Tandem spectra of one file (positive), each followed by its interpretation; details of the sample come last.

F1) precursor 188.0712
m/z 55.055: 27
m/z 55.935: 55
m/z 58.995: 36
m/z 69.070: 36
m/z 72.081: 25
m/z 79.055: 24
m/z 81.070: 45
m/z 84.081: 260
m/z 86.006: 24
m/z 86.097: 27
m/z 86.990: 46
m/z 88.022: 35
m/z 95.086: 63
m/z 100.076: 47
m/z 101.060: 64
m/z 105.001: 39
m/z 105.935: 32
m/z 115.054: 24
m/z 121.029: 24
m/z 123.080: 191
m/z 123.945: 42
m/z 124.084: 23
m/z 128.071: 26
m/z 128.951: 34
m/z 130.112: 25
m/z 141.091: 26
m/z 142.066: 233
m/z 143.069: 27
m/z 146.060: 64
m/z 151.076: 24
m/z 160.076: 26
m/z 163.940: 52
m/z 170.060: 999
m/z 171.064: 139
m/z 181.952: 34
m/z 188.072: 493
The ion is C11H10NO2+. Possibly formed in the source. Estimated probability 1.00. RT 1.6 min.

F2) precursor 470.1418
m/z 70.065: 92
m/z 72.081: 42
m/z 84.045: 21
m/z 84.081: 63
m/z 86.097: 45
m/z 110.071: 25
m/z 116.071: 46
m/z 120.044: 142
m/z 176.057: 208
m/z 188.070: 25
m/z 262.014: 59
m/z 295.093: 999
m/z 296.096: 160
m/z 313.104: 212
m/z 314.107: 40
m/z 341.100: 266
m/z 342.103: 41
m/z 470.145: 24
Ion C20H20N7O7+, likely [M+H]+ of C20H19N7O7; structure open. Class: Carboxylic acids and derivatives. Estimated probability 0.99. RT 1.6 min.
Ranked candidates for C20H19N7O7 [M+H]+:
N=c1nc(O)c2nc(CN(C=O)c3ccc(C(=O)NC(CCC(=O)O)C(=O)O)cc3)cnc2[nH]1, p=45%
none of these, p=55%

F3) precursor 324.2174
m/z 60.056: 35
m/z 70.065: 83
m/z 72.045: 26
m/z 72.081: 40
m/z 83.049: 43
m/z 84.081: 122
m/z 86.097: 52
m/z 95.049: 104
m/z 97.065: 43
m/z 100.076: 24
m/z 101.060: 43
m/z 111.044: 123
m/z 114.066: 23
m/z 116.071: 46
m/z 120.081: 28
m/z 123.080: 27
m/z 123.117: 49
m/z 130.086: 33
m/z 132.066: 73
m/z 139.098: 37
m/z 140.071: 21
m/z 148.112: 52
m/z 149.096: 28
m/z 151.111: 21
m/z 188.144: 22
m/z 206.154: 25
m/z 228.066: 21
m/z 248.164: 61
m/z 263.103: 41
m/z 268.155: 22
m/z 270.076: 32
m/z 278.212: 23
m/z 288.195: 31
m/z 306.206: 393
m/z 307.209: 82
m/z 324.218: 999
Ion formula probably C18H30NO4+. Estimated probability 0.77. RT 1.6 min.

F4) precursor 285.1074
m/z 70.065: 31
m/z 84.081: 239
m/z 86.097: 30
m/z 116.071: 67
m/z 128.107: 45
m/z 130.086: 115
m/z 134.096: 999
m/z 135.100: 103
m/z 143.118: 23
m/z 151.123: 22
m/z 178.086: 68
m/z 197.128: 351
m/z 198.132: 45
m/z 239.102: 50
Formula only (level 4): C12H16N2O6, [M+H]+. RT 1.7 min.

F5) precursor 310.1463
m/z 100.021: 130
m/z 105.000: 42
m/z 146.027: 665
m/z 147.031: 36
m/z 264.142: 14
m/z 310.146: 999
Assigned ions: 146.027 C5H8NO2S+, 105.000 C3H5O2S+, 100.021 C4H6NS+. Ion C16H24NO3S+; neutral C16H23NO3S, RDBE 6; structure open. RT 1.7 min.

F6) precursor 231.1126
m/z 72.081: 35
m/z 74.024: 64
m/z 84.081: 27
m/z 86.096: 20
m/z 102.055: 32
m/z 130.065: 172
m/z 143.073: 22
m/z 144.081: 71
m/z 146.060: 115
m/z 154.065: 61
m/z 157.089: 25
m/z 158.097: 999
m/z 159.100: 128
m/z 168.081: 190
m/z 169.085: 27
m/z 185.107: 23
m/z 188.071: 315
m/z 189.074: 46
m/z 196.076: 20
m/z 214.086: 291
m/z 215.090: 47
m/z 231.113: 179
Tetrahydroharman-3-carboxylic acid, C13H14N2O2, [M+H]+, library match (level 2). SMILES CC1NC(C(=O)O)Cc2c1[nH]c1ccccc21. RT 1.8 min.

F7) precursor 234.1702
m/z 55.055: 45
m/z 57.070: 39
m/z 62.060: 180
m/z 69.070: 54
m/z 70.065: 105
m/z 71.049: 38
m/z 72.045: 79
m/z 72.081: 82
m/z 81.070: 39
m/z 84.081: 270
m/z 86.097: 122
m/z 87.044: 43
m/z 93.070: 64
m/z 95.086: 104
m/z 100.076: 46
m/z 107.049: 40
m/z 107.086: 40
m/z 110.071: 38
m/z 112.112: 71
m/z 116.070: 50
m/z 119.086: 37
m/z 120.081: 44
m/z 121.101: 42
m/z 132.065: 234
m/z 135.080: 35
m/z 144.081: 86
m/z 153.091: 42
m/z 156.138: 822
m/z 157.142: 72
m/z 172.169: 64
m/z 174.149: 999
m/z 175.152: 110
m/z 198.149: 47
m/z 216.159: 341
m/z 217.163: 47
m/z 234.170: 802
The ion is C11H24NO4+. Estimated probability 0.99. RT 1.8 min.

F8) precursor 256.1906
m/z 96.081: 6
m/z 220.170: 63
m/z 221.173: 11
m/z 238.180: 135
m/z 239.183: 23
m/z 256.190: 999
Ion C14H26NO3+, likely [M+H]+ of C14H25NO3; structure open. Estimated probability 0.89. RT 1.8 min.

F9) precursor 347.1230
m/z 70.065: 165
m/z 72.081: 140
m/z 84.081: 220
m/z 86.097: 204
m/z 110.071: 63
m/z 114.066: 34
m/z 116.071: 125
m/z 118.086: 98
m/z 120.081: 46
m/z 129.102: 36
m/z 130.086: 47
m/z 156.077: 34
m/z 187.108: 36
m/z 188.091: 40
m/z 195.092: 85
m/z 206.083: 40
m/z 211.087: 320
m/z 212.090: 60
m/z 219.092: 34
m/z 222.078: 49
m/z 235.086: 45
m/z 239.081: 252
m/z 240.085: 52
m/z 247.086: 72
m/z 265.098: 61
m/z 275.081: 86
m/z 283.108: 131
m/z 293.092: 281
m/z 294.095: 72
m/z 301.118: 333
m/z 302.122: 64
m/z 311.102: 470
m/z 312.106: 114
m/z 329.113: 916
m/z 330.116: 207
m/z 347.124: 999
Ion C17H19N2O6+, likely [M+H]+ of C17H18N2O6; structure open. Estimated probability 0.85. RT 1.9 min.
Ranked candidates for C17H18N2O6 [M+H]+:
O=C(O)c1cc2c([nH]c3ccccc32)c(C(O)CC(O)C(O)CO)n1 (in silico), p=18%
none of these, p=82%

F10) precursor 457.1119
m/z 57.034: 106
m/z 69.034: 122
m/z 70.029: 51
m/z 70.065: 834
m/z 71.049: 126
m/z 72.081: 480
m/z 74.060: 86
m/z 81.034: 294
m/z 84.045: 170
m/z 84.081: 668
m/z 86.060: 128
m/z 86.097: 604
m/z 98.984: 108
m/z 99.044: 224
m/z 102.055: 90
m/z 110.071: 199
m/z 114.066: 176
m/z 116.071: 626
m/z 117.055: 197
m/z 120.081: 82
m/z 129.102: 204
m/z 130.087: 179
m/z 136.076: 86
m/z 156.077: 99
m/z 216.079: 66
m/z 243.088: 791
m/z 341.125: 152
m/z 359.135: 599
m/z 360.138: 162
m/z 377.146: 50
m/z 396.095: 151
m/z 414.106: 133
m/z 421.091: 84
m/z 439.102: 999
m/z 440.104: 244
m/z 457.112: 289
The precursor loses H2O (water) to 439.102, H3O4P (phosphoric acid) to 359.135. [M+H]+ of C17H21N4O9P. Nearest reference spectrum flavin mononucleotide, Cc1cc2nc3c(=O)[nH]c(=O)nc-3n(CC(O)C(O)C(O)COP(=O)(O)O)c2cc1C; the fit is partial, so an isomer is as likely. RT 1.9 min.

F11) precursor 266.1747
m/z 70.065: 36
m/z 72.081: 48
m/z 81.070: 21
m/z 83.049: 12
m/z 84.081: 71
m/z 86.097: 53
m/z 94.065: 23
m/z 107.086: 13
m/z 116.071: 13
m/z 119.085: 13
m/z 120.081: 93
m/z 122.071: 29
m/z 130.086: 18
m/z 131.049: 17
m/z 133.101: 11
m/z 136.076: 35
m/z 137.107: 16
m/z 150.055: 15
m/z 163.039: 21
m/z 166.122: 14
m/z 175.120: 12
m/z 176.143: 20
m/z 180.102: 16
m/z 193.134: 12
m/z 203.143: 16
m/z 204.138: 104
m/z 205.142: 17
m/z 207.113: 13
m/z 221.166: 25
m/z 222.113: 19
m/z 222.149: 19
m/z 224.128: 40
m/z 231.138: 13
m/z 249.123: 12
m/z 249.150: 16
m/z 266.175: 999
Fragment formulas: 204.138 C13H18NO+, 120.081 C8H10N+, 84.081 C5H10N+. The ion is C15H24NO3+. Estimated probability 0.99. RT 2.0 min.

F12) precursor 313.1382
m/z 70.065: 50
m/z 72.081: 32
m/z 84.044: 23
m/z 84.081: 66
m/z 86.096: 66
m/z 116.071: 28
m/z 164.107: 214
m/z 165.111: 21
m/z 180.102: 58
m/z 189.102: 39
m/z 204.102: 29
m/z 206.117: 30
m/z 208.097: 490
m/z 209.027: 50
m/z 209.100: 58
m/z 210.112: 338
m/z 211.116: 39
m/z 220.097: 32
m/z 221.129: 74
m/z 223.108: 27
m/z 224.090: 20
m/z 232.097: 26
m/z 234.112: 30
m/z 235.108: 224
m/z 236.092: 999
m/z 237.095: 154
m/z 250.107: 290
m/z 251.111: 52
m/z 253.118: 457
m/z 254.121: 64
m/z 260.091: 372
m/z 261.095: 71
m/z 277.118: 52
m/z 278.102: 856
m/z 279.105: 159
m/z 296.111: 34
The ion is C14H21N2O6+. Estimated probability 0.99. RT 2.0 min.

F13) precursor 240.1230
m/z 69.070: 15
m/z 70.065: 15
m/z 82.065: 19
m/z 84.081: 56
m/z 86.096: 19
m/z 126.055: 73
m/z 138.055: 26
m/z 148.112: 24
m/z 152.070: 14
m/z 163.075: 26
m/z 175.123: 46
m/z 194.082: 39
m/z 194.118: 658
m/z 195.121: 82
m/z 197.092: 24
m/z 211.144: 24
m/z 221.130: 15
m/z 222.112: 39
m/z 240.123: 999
Ion C12H18NO4+, likely [M+H]+ of C12H17NO4; structure open. Class: Carboxylic acids and derivatives. Estimated probability 0.98. RT 2.0 min.

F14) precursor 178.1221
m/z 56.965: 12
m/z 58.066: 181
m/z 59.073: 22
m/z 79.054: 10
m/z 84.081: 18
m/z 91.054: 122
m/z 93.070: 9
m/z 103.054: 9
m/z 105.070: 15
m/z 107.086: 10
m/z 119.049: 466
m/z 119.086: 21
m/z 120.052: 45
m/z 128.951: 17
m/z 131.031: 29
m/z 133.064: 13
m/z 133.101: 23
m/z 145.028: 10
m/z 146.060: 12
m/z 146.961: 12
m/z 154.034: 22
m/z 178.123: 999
The ion is C11H16NO+. Estimated probability 1.00. RT 2.0 min.
Ranked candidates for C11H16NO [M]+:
(2-formylphenyl)methyl-trimethylazanium, C[N+](C)(C)Cc1ccccc1C=O, p=16%
trimethyl(phenacyl)azanium, C[N+](C)(C)CC(=O)c1ccccc1, p=9%
(3-formylphenyl)methyl-trimethylazanium, C[N+](C)(C)Cc1cccc(C=O)c1, p=6%
none of these, p=69%

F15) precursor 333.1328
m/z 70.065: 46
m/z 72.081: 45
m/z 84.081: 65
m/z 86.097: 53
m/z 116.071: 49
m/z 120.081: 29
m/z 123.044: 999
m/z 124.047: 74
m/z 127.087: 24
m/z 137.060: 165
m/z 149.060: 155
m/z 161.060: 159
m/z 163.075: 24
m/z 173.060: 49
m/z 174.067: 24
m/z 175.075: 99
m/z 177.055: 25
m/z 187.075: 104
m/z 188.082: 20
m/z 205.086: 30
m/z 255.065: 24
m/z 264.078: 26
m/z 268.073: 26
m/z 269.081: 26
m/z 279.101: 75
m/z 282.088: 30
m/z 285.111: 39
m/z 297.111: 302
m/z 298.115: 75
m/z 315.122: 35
Peaks explained: 297.111 C18H17O4+, 137.060 C8H9O2+, 123.044 C7H7O2+. Ion C18H21O6+, likely [M+H]+ of C18H20O6; structure open. Estimated probability 0.98. RT 2.0 min.

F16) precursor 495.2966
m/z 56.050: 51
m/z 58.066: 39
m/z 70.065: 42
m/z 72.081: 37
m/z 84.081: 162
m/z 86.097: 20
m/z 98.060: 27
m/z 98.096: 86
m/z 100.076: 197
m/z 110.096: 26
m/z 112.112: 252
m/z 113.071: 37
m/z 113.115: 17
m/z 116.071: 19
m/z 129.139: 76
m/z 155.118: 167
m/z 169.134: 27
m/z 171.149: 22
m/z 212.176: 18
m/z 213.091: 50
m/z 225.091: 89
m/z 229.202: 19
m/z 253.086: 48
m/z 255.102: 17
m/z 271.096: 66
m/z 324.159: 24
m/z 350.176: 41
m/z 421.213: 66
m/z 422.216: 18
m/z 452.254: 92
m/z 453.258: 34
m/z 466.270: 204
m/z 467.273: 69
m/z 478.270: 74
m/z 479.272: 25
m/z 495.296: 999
Ion C28H39N4O4+, likely [M+H]+ of C28H38N4O4; structure open. Class: Macrolactams. Estimated probability 0.97. RT 2.0 min.
Ranked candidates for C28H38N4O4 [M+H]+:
O=C1CC2NCCCNCCCCN(CCCN1)C(=O)CCc1ccc(O)c(c1)Oc1ccc2cc1 (in silico), p=18%
none of these, p=82%

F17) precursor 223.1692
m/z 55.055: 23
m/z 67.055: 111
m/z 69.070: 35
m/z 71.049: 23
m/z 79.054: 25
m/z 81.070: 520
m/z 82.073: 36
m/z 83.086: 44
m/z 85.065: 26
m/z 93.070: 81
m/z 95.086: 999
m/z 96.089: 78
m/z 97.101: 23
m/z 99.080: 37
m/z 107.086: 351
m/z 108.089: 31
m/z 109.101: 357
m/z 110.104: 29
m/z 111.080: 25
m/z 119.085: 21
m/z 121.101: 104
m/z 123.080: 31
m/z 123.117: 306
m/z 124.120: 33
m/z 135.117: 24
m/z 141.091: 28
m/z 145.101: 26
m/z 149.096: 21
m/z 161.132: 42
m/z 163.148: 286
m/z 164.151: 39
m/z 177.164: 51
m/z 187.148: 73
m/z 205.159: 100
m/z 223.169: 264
The ion is C14H23O2+. Estimated probability 1.00. RT 2.2 min.

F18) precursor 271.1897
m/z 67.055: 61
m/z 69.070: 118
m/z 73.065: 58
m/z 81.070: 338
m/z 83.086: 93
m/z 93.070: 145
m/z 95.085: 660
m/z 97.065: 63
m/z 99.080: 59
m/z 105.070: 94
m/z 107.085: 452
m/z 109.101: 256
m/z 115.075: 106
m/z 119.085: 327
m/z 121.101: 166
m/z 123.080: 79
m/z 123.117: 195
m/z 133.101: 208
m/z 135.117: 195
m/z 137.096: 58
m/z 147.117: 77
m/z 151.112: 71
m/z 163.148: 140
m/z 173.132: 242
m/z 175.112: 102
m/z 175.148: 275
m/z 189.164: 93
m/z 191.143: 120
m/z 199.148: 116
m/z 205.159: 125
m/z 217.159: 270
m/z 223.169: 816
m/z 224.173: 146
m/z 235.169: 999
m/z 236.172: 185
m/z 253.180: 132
Ion C15H27O4+, likely [M+H]+ of C15H26O4; structure open. Estimated probability 0.91. RT 2.2 min.
Ranked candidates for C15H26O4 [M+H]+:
CC1CCC2C(C)(C)CC(C)(CO)C2(O)C1C(=O)O, p=5%
CC1(CO)C(O)CCC2(C)C1CCCC21OCCO1, p=5%
none of these, p=90%

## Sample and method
Organism or sample type: Mus musculus
Mass spectrometer: Q Exactive
Study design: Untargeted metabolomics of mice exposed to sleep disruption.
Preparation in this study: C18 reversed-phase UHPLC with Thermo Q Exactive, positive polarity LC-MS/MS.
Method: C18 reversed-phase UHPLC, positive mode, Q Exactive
Treatment: sleep disruption (group not specified)
Strain: C57BL/6N
Data set: ONR MouseStudy
Keywords: Sleep disruption
